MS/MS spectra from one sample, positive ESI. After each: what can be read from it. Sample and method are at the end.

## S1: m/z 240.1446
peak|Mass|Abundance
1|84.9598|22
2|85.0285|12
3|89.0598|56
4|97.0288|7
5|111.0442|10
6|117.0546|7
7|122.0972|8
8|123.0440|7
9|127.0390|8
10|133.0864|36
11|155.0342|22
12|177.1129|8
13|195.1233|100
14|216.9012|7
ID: Peaks explained: 195.1233 C8H19O5+, 133.0864 C6H13O3+, 89.0598 C4H9O2+. Composition C9H22NO6+; not identified further. Confidence 0.96. RT 48 s.

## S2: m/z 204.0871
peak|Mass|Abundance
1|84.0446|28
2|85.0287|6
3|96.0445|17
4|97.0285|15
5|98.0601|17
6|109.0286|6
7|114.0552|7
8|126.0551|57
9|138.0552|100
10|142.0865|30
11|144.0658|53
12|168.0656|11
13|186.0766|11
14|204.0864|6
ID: N-acetylglucosamine, C8H15NO6, [M+H-H2O]+, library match (level 2). SMILES CC(=O)NC1C(O)OC(CO)C(O)C1O Ambiguous: N-Acetyl-D-Mannosamine (CC(=O)NC(C=O)C(O)C(O)C(O)CO) fits too. Belongs to Organooxygen compounds. RT 50 s.

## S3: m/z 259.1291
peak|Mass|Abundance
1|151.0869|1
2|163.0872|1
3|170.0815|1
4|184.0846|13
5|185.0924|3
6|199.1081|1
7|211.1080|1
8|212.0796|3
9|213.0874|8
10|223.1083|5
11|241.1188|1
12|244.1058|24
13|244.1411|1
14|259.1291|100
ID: Fragments: 223.1083 C11H15N2O3+, 213.0874 C9H13N2O4+. C11H19N2O5+; most likely C11H18N2O5 as [M+H]+. No structure assigned. Confidence 1.00. RT 50 s.
Chance of each structure for C11H18N2O5 [M+H]+: 0.29 aplysiapalythine C, CN=C1CC(O)(CO)CC(NCC(=O)O)=C1OC | 0.06 COC1=C(NC=C(O)CO)CC(O)(CO)CC1=N (in silico) | 0.65 none of these

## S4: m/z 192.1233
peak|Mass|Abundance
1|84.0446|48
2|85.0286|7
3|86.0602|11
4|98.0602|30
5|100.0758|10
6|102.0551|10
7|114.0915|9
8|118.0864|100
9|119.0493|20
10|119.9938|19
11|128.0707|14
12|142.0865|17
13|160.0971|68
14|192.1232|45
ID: Fragment formulas: 160.0971 C7H14NO3+, 118.0864 C5H12NO2+. Composition C8H18NO4+; not identified further. Likely class: Organooxygen compounds. Confidence 1.00. RT 52 s.

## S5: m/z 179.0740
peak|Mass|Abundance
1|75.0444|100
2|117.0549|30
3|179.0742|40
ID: Fragment formulas: 117.0549 C5H9O3+, 75.0444 C3H7O2+. C7H15O3S+; most likely C7H15O3S as [M]+. No structure assigned. Confidence 0.87. RT 53 s.
Chance of each structure for C7H15O3S [M]+: 0.08 (4-carboxy-3-hydroxybutyl)-dimethylsulfanium, C[S+](C)CCC(O)CC(=O)O | 0.07 COC(=O)CC(O)C[S+](C)C (in silico) | 0.06 COC(=O)C(O)CC[S+](C)C (in silico) | 0.79 none of these

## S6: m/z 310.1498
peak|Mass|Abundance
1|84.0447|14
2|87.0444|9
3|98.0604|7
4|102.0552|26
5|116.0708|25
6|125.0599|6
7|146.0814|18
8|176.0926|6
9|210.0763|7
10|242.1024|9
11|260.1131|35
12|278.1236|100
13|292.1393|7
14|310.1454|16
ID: Main product ions: 278.1236 C11H20NO7+, 260.1131 C11H18NO6+, 102.0552 C4H8NO2+. Composition C12H24NO8+; not identified further. Likely class: Organooxygen compounds. Confidence 1.00. RT 53 s.

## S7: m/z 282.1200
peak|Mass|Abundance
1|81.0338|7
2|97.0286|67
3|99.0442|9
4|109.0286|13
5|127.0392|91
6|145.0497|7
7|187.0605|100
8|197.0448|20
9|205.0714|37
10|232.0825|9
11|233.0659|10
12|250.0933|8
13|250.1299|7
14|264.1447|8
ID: Assigned ions: 187.0605 C8H11O5+, 127.0392 C6H7O3+, 97.0286 C5H5O2+. C10H20NO8+; most likely C10H16O8 as [M+NH4]+. No structure assigned. Confidence 0.99. RT 54 s.

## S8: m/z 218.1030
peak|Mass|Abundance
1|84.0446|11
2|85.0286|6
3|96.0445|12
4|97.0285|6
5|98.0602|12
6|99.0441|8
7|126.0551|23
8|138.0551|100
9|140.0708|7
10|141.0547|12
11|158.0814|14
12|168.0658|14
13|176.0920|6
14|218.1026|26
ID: Peaks explained: 168.0658 C8H10NO3+, 158.0814 C7H12NO3+, 138.0551 C7H8NO2+, 126.0551 C6H8NO2+. Composition C9H16NO5+; not identified further. Likely class: Organooxygen compounds. Confidence 1.00. RT 55 s.

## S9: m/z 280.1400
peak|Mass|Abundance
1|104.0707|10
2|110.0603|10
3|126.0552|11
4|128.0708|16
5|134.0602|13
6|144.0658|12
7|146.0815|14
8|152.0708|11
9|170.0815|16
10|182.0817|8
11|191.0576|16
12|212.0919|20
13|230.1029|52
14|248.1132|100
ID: C11H22NO7+; most likely C11H21NO7 as [M+H]+. No structure assigned. Likely class: Organooxygen compounds. Confidence 0.97. RT 55 s.

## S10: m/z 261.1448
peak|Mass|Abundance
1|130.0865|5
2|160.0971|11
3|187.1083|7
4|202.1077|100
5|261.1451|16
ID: Main product ions: 202.1077 C9H16NO4+, 160.0971 C7H14NO3+. C11H21N2O5+; most likely C11H20N2O5 as [M+H]+. No structure assigned. Confidence 0.89. RT 55 s.
Chance of each structure for C11H20N2O5 [M+H]+: 0.44 pochonicine, CC(=O)NCC1C(O)C(O)C2C(O)CC(CO)N12 | 0.56 none of these

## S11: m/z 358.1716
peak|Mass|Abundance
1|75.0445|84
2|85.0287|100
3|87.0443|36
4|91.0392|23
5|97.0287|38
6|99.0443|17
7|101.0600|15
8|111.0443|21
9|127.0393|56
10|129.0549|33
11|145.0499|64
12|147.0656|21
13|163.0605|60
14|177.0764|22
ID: Fragments: 145.0499 C6H9O4+, 85.0287 C4H5O2+, 75.0445 C3H7O2+. C13H28NO10+; most likely C13H24O10 as [M+NH4]+. No structure assigned. Likely class: Organooxygen compounds. Confidence 1.00. RT 56 s.

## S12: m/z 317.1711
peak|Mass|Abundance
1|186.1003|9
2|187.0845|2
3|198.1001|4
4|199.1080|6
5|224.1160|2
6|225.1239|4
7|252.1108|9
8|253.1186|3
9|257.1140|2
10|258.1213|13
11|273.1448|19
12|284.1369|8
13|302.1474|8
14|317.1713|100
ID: Fragment formulas: 273.1448 C12H21N2O5+, 253.1186 C12H17N2O4+, 225.1239 C11H17N2O3+, 199.1080 C9H15N2O3+. C14H25N2O6+; most likely C14H24N2O6 as [M+H]+. No structure assigned. Likely class: Carboxylic acids and derivatives. Confidence 0.99. RT 57 s.

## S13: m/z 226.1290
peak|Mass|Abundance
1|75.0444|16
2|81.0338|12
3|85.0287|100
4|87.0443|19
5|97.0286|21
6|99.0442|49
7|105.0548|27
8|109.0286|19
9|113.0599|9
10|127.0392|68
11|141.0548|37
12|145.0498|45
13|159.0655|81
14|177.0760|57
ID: Fragment formulas: 177.0760 C7H13O5+, 159.0655 C7H11O4+, 145.0498 C6H9O4+, 127.0392 C6H7O3+, 99.0442 C5H7O2+, 85.0287 C4H5O2+. C8H20NO6+; most likely C8H16O6 as [M+NH4]+. No structure assigned. Likely class: Organooxygen compounds. Confidence 1.00. RT 58 s.

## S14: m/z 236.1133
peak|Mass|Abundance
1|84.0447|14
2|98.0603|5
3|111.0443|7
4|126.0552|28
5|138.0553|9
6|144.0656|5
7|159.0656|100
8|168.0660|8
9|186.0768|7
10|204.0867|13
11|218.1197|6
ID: C9H18NO6+; most likely C9H17NO6 as [M+H]+. No structure assigned. Confidence 0.89. RT 60 s.

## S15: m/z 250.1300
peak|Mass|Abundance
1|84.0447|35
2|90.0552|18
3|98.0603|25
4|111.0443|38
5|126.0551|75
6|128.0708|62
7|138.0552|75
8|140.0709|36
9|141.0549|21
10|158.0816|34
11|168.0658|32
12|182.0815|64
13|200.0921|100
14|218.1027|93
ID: Assigned ions: 218.1027 C9H16NO5+, 200.0921 C9H14NO4+. C10H20NO6+; most likely C10H19NO6 as [M+H]+. No structure assigned. Likely class: Organooxygen compounds. Confidence 0.92. RT 63 s.

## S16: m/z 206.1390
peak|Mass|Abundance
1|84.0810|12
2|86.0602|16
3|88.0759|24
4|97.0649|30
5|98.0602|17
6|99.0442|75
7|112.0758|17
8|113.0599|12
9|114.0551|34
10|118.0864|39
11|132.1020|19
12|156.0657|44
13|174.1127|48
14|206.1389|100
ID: Main product ions: 174.1127 C8H16NO3+, 99.0442 C5H7O2+. Composition C9H20NO4+; not identified further. Confidence 0.94. RT 68 s.

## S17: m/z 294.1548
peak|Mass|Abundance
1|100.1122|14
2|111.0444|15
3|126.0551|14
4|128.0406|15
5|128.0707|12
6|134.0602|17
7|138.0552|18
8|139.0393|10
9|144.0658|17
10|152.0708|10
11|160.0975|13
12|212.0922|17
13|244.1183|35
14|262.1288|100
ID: Fragments: 262.1288 C11H20NO6+, 244.1183 C11H18NO5+, 212.0922 C10H14NO4+, 144.0658 C6H10NO3+, 138.0552 C7H8NO2+, 134.0602 C8H8NO+. Composition C12H24NO7+; not identified further. Likely class: Organooxygen compounds. Confidence 1.00. RT 68 s.

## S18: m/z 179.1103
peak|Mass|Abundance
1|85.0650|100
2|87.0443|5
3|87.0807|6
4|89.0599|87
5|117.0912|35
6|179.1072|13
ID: Fragment formulas: 117.0912 C6H13O2+, 87.0807 C5H11O+, 85.0650 C5H9O+. Formula only (level 4): C8H18O2S, [M+H]+. RT 69 s.

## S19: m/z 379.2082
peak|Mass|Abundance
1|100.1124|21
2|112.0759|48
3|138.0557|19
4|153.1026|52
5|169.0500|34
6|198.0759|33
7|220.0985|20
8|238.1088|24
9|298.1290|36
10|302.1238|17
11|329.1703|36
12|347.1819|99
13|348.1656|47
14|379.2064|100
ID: Composition C16H31N2O8+; not identified further. Another ion of the same compound would help confirm this. Confidence 0.94. RT 72 s.

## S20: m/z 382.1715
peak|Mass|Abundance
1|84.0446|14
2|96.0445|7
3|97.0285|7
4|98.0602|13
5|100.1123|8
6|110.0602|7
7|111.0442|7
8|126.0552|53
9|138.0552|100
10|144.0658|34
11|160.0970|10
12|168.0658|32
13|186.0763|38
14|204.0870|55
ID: Assigned ions: 204.0870 C8H14NO5+, 138.0552 C7H8NO2+. C15H28NO10+; most likely C15H27NO10 as [M+H]+. No structure assigned. Likely class: Organooxygen compounds. Confidence 0.97. RT 72 s.

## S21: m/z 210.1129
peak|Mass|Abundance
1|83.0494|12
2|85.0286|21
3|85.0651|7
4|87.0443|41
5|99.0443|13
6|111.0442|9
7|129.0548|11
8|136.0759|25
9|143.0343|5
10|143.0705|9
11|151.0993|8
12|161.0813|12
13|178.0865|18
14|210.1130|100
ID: Fragments: 178.0865 C10H12NO2+, 136.0759 C8H10NO+, 87.0443 C4H7O2+, 85.0286 C4H5O2+. Composition C11H16NO3+; not identified further. Confidence 0.99. RT 76 s.

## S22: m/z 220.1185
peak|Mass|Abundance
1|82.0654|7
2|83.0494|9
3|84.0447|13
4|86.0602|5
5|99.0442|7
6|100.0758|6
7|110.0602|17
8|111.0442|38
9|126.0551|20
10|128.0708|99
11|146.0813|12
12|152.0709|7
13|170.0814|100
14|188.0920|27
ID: Composition C9H18NO5+; not identified further. Likely class: Organooxygen compounds. Confidence 1.00. RT 80 s.

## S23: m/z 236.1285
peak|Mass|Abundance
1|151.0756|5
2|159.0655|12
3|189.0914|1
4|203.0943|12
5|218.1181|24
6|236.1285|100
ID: Composition C13H18NO3+; not identified further. Confidence 0.99. RT 81 s.

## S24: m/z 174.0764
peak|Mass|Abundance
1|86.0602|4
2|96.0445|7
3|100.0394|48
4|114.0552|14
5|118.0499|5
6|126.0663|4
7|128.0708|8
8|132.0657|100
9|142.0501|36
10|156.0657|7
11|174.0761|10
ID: Assigned ions: 142.0501 C6H8NO3+, 132.0657 C5H10NO3+, 114.0552 C5H8NO2+, 100.0394 C4H6NO2+. C7H12NO4+; most likely C7H11NO4 as [M+H]+. No structure assigned. Confidence 0.91. RT 81 s.

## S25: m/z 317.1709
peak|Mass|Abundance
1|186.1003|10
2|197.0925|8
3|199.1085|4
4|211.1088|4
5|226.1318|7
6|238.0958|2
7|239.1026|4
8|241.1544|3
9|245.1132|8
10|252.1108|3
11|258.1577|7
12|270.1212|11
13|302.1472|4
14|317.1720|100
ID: Main product ions: 245.1132 C10H17N2O5+, 239.1026 C11H15N2O4+, 211.1088 C10H15N2O3+, 197.0925 C9H13N2O3+. C14H25N2O6+; most likely C14H24N2O6 as [M+H]+. No structure assigned. Likely class: Carboxylic acids and derivatives. Confidence 0.98. RT 83 s.

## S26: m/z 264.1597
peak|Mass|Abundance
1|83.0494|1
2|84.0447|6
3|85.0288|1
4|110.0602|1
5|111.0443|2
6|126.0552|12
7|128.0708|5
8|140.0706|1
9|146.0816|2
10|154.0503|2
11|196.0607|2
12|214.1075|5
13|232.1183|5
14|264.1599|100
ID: Fragment formulas: 128.0708 C6H10NO2+, 126.0552 C6H8NO2+, 84.0447 C4H6NO+. Composition C15H22NO3+; not identified further. Confidence 0.97. RT 83 s.

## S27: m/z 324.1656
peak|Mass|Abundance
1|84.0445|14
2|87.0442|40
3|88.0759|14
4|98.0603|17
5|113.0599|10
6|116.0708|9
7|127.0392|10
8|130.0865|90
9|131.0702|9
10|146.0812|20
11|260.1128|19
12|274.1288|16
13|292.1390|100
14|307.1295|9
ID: Assigned ions: 292.1390 C12H22NO7+, 146.0812 C6H12NO3+, 130.0865 C6H12NO2+, 87.0442 C4H7O2+. C13H26NO8+; most likely C13H25NO8 as [M+H]+. No structure assigned. Likely class: Organooxygen compounds. Confidence 0.98. RT 83 s.

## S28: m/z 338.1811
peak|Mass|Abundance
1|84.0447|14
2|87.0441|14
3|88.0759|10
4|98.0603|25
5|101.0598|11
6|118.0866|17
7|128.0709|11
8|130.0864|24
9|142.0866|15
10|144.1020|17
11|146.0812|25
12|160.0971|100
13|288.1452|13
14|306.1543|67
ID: C14H28NO8+; most likely C14H27NO8 as [M+H]+. No structure assigned. Likely class: Organooxygen compounds. Confidence 0.98. RT 85 s.

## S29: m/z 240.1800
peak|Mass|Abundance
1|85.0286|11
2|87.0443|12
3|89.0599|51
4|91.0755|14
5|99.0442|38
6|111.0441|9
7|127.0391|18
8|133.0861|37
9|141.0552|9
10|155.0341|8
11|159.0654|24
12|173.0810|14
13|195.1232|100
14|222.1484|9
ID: Assigned ions: 195.1232 C8H19O5+, 99.0442 C5H7O2+, 89.0599 C4H9O2+. C10H26NO5+; most likely C10H22O5 as [M+NH4]+. No structure assigned. Confidence 0.91. RT 86 s.

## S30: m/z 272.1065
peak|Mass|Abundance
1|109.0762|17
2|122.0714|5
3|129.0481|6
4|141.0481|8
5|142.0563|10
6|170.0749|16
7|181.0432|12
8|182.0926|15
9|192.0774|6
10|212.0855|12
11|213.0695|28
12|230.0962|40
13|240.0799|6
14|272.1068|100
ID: Assigned ions: 230.0962 C9H16N3O2S+, 213.0695 C9H13N2O2S+, 109.0762 C6H9N2+. C11H18N3O3S+; most likely C11H17N3O3S as [M+H]+. No structure assigned. Likely class: Carboxylic acids and derivatives. Confidence 0.99. RT 91 s.
Chance of each structure for C11H17N3O3S [M+H]+: 0.11 COC(=O)C(Cc1c(SC)ncn1C)NC(C)=O (in silico) | 0.89 none of these

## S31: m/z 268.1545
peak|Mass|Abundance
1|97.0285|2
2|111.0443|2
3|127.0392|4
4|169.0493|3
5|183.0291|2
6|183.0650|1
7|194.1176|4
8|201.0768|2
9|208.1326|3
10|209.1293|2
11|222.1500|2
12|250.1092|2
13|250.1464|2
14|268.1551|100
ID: Fragment formulas: 208.1326 C12H18NO2+, 194.1176 C11H16NO2+, 127.0392 C6H7O3+. Composition C14H22NO4+; not identified further. Confidence 0.91. RT 96 s.

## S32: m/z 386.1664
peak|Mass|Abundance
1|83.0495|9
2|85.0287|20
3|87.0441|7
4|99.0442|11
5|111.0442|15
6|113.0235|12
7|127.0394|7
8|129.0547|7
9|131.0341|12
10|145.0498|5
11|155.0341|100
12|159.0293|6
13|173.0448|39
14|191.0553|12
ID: Peaks explained: 173.0448 C7H9O5+, 155.0341 C7H7O4+, 85.0287 C4H5O2+. C14H28NO11+; most likely C14H24O11 as [M+NH4]+. No structure assigned. Likely class: Organooxygen compounds. Confidence 1.00. RT 96 s.

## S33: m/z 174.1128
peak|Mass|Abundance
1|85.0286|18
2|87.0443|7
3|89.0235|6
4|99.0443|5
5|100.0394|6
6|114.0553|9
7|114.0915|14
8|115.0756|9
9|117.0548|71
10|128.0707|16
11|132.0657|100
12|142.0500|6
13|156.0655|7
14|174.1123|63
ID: Fragment formulas: 132.0657 C5H10NO3+, 128.0707 C6H10NO2+, 117.0548 C5H9O3+, 85.0286 C4H5O2+. C8H16NO3+; most likely C8H15NO3 as [M+H]+. No structure assigned. Confidence 0.89. RT 106 s.

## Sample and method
Source given for the study: environmental samples
Acquired on: Q Exactive
Study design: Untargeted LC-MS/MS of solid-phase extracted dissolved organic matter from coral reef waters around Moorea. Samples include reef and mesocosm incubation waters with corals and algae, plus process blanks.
Extract: solid-phase extraction (PPL)
Setting: coral reef, Moorea
Material: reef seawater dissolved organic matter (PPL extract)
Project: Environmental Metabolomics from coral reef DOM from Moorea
